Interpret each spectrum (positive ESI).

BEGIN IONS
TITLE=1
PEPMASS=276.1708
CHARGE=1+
70.0658 14 C4H8N+
84.0815 5 C5H10N+
105.0701 6 C8H9+
118.0647 1 C8H8N+
125.0710 8 C6H9N2O+
130.0652 21 C9H8N+
132.0815 1 C9H10N+
134.0966 15 C9H12N+
135.0914 6 C8H11N2+
144.0448 2 C9H6NO+
163.0859 1 C9H11N2O+
173.8638 1
177.1025 2 C10H13N2O+
179.1183 14 C10H15N2O+
181.1323 1
182.0794 1
191.1189 1 C11H15N2O+
193.1338 6 C11H17N2O+
201.1021 4 C12H13N2O+
203.1543 2 C13H19N2+
205.1339 5 C12H17N2O+
209.1285 20 C11H17N2O2+
216.1254 4 C13H16N2O+•
231.1491 25 C14H19N2O+
248.1756 20 C14H22N3O+
258.1603 2 C15H20N3O+
276.1706 100 precursor
END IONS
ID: Composition C15H22N3O2+; not identified further. RT = 139 s

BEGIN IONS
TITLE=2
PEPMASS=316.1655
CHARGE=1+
73.0403 5 C2H5N2O+
74.0970 3
84.0813 5 C5H10N+
86.0970 30 C5H12N+
98.0970 3
120.0808 5 C8H10N+
123.0559 2
126.0915 4 C7H12NO+
127.1232 13 C7H15N2+
129.1026 3
130.0653 37 C9H8N+
132.0447 7 C8H6NO+
134.0603 14 C8H8NO+
143.1178 3 C7H15N2O+
146.0602 32 C9H8NO+
150.0918 8 C9H12NO+
155.1180 35 C8H15N2O+
157.0761 60 C10H9N2+
158.0600 32 C10H8NO+
159.0918 4 C10H11N2+
165.1025 3 C9H13N2O+
166.1103 4
167.1179 3 C9H15N2O+
169.0765 4 C11H9N2+
171.1128 54 C8H15N2O2+
175.0867 57 C10H11N2O+
183.1128 23 C9H15N2O2+
185.0708 14 C11H9N2O+
195.1133 5 C10H15N2O2+
199.0872 5
243.1491 23 C15H19N2O+
253.1342 3
270.1599 42 C16H20N3O+
288.1697 5
298.1550 100 C17H20N3O2+
316.1669 21 precursor
END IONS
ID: [M+H]+ of C17H21N3O3; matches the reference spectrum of CC(C)CC1NC(=O)C2CC3(O)c4ccccc4NC3N2C1=O. No standard was run, so an isomer is possible. Compound class: Organoheterocyclic compounds > Indoles and derivatives. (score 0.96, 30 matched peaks). RT = 139 s

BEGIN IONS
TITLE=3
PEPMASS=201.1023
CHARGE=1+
68.0500 2
83.0609 5 C4H7N2+
84.0451 4
86.0968 3
95.0608 23 C5H7N2+
102.9484 2
118.0656 1
123.0555 53 C6H7N2O+
129.0700 19 C10H9+
131.0859 1
132.9589 1
137.9639 1
141.0660 3
144.0818 1
145.0762 1
153.9593 2
155.9750 10
156.0808 100 C11H10N+
156.9827 1
166.0651 2
177.9565 8
183.0918 2
184.0757 77 C12H10NO+
201.1024 68 precursor
END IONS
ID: Precursor ion composition C12H13N2O+; no structure assigned. RT = 140 s

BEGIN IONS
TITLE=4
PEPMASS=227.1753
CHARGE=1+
71.0861 1
72.0450 6 C3H6NO+
86.0970 100 C5H12N+
98.0968 3
100.1125 2
114.0916 15 C6H12NO+
130.0651 1
154.1591 7 C10H20N+
182.1540 25 C11H20NO+
199.1805 5 C11H23N2O+
227.1757 25 precursor
END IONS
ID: Composition C12H23N2O2+; not identified further. RT = 140 s

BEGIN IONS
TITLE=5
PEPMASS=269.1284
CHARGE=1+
167.0730 4
182.0807 1
182.1001 1
183.0907 3
196.1121 12 C14H14N+
206.0964 3
208.0993 2
223.1230 8 C15H15N2+
241.1335 100 C15H17N2O+
269.1283 61 precursor
END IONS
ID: Ion C16H17N2O2+, likely [M+H]+ of C16H16N2O2; structure open. RT = 141 s.
Chance of each structure for C16H16N2O2 [M+H]+: 1-butyl-9H-pyrido[3,4-b]indole-3-carboxylic acid, CCCCc1nc(C(=O)O)cc2c1[nH]c1ccccc12, p=35%; CC(C)Cc1nc(C(=O)O)cc2c1[nH]c1ccccc12 (in silico), p=12%; other, p=53%

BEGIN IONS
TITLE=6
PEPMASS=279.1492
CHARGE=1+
62.9972 1
82.9184 2
91.0543 3
93.0700 6 C7H9+
102.0538 1
103.0547 2
105.0704 7 C8H9+
121.0650 82 C8H9O+
149.0236 1
149.1071 1
159.0918 100 C10H11N2+
231.1121 2
279.1493 55 precursor
END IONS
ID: Ion C18H19N2O+, likely [M+H]+ of C18H18N2O; structure open. Likely class: Quinolines and derivatives. RT = 142 s.
Chance of each structure for C18H18N2O [M+H]+: 4-[2-(quinolin-2-ylmethylamino)ethyl]phenol, Oc1ccc(CCNCc2ccc3ccccc3n2)cc1, p=28%; 4-[2-[(2-methylquinolin-4-yl)amino]ethyl]phenol, Cc1cc(NCCc2ccc(O)cc2)c2ccccc2n1, p=21%; other, p=51%

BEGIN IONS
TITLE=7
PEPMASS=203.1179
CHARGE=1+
82.0655 1
86.0968 4
87.1002 3
94.0292 2
110.0604 9 C6H8NO+
133.1056 2
144.0808 13 C10H10N+
185.0700 2
185.1074 100 C12H13N2+
203.1179 15 precursor
END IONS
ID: Ion C12H15N2O+, likely [M+H]+ of C12H14N2O; structure open. RT = 142 s

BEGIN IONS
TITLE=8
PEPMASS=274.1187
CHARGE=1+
69.0341 8 C4H5O+
84.0447 3
86.0604 6 C4H8NO+
86.0967 4
112.0396 12 C5H6NO2+
116.0497 3
118.0650 2
130.0500 38 C5H8NO3+
144.0438 1
144.0808 9 C10H10N+
161.1078 1
162.0545 3
171.1005 2
172.0388 5 C10H6NO2+
172.1052 2
184.1120 2
186.0913 3
189.0656 2
190.0497 6 C10H8NO3+
201.0651 3
211.1221 1
219.0760 3
229.0973 100 C13H13N2O2+
229.1358 3
239.0808 2
257.0920 60 C14H13N2O3+
END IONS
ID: Composition C14H16N3O3+; not identified further. RT = 142 s

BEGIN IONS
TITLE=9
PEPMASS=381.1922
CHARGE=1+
70.0657 17 C4H8N+
141.1021 2 C7H13N2O+
153.1021 7 C8H13N2O+
183.1125 3 C9H15N2O2+
185.0735 4
186.0598 4
188.0948 3 C11H12N2O+•
199.0538 4
201.1026 14 C12H13N2O+
213.1031 13 C13H13N2O+
222.9720 3
225.0929 5
228.8910 2
239.1174 4 C15H15N2O+
256.1444 9 C15H18N3O+
266.1286 5 C16H16N3O+
267.1132 5 C16H15N2O2+
335.1857 6
363.1830 6 C21H23N4O2+
381.1921 100 precursor
END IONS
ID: Ion C21H25N4O3+, likely [M+H]+ of C21H24N4O3; structure open. RT = 143 s

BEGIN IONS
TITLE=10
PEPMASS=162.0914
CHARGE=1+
84.0450 3
91.0547 47 C7H7+
103.0546 4
115.0544 2
117.0701 90 C9H9+
119.0858 9 C9H11+
120.0810 9 C8H10N+
144.0808 4
145.0649 100 C10H9O+
155.0604 11
162.0914 68 precursor
END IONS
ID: Composition C10H12NO+; not identified further. RT = 143 s

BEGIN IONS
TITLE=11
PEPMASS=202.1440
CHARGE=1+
71.0498 14 C4H7O+
86.0970 100 C5H12N+
132.1021 40 C6H14NO2+
156.1383 3
174.1033 3
END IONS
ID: Ion C10H20NO3+, likely [M+H]+ of C10H19NO3; structure open. Likely class: Carboxylic acids and derivatives. RT = 143 s

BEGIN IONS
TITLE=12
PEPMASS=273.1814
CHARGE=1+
57.0708 11 C4H9+
70.0659 6 C4H8N+
83.0860 5 C6H11+
84.0070 3
84.0813 31 C5H10N+
85.0291 4 C4H5O2+
86.0969 6 C5H12N+
93.0701 5 C7H9+
95.0572 4
97.0289 4 C5H5O2+
121.0650 26 C8H9O+
125.0963 8 C8H13O+
130.0650 7 C9H8N+
130.0860 5 C6H12NO2+
137.9251 3
153.0663 5
153.0910 18 C9H13O2+
153.1024 7 C8H13N2O+
154.0863 7 C8H12NO2+
156.1380 6 C9H18NO+
164.0940 7
167.8150 3
171.1017 100 C9H15O3+
172.1474 4
179.0706 4
195.0915 10
196.1341 3
225.1939 4
227.1185 9
237.1388 5
238.1432 5
255.1203 5
255.1489 20
255.1650 5
255.1741 7
256.1552 10
END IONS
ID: Tentative composition C13H25N2O4+. RT = 144 s

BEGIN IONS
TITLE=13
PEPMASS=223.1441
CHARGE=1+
82.0657 22 C5H8N+
84.0812 2
94.0293 2
110.0601 2
112.0758 2
121.0659 1
122.0688 2
123.0807 4
128.0712 5 C6H10NO2+
130.0496 2
136.0760 2
138.1282 5 C9H16N+
139.0869 3
155.9740 2
167.1544 26 C10H19N2+
177.1383 3
181.0607 3
195.0939 1
195.1140 3
195.1493 100 C11H19N2O+
219.9631 3
223.1442 27 precursor
END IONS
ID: Composition C12H19N2O2+; not identified further. Likely class: Carboxylic acids and derivatives. RT = 144 s

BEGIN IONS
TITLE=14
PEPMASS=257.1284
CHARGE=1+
56.0502 1
82.0655 3
84.0813 100 C5H10N+
91.0548 4
138.0787 2
146.0601 38 C9H8NO+
166.0740 2
201.1389 5 C13H17N2+
229.1337 13 C14H17N2O+
257.1285 75 precursor
END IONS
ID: Composition C15H17N2O2+; not identified further. RT = 145 s

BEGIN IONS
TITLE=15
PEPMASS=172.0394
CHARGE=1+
57.0707 2
58.0659 1
60.0815 1
65.0392 2
72.0450 1
73.0482 1
88.0758 1
89.0393 1 C7H5+
89.0715 1
89.9069 2
89.9401 1
90.9037 1
92.0500 1
93.0337 1
116.0498 21 C8H6N+
125.9609 1
130.9329 1
132.0443 1
133.0523 1
134.0603 7
144.0446 20 C9H6NO+
144.0805 1
148.9437 2
148.9774 3
149.9407 2
166.9549 1
172.0394 100 precursor
END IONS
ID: Composition C10H6NO2+; not identified further. RT = 146 s

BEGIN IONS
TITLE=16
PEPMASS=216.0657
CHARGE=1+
68.0663 1
91.0548 2
105.0340 1
115.0546 4 C9H7+
122.0796 1
133.9280 2
140.0900 2
142.0653 78 C10H8N+
151.9382 7
155.0854 2
161.1149 2
169.9489 1
170.0601 100 C11H8NO+
170.0953 1
172.1114 1
177.9467 1
187.1222 1
188.1266 13
198.0337 1
198.0551 61 C12H8NO2+
198.0889 2
END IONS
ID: Ion C12H10NO3+, likely [M+H]+ of C12H9NO3; structure open. RT = 147 s

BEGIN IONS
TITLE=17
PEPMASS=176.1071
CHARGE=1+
55.0549 4 C4H7+
91.0548 2
92.9005 7
93.9014 4
94.8996 2
98.0603 5 C5H8NO+
105.0338 50 C7H5O+
117.0698 3 C9H9+
118.0650 5 C8H8N+
120.0807 7 C8H10N+
125.0027 3
130.0652 30 C9H8N+
131.0490 8 C9H7O+
133.9264 3
134.0601 27 C8H8NO+
134.9287 5
135.9262 4
148.0754 5 C9H10NO+
151.9377 9
152.9388 16
153.9371 11
158.0603 21
176.1068 100 precursor
END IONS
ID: Composition C11H14NO+; not identified further. RT = 149 s

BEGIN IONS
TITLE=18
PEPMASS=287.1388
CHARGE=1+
55.9478 2
70.0658 2
72.0815 2
74.0970 2
83.0609 8 C4H7N2+
84.0449 2
86.0604 2
86.0970 13 C5H12N+
91.0546 4
93.0704 5 C7H9+
107.0500 2
121.0651 100 C8H9O+
125.0711 14 C6H9N2O+
128.1071 5 C7H14NO+
130.0654 15 C9H8N+
154.8137 2
160.0757 5 C10H10NO+
167.1546 2
173.0129 1
188.0709 2
203.1178 25 C12H15N2O+
204.1026 13 C12H14NO2+
214.0557 3
241.0972 4
242.1290 5
245.0997 3
245.1286 84 C14H17N2O2+
245.1508 1
245.1586 1
265.0771 2
287.1372 6 precursor
END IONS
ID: Composition C16H19N2O3+; not identified further. RT = 149 s

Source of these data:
Source: Bacillus subtilis
Study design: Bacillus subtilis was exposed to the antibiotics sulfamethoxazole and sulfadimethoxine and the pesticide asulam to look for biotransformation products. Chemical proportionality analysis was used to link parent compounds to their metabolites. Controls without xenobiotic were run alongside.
Treatment: sulfadimethoxine
Title: ChemProp2-Xenobiotic Metabolism
Keywords: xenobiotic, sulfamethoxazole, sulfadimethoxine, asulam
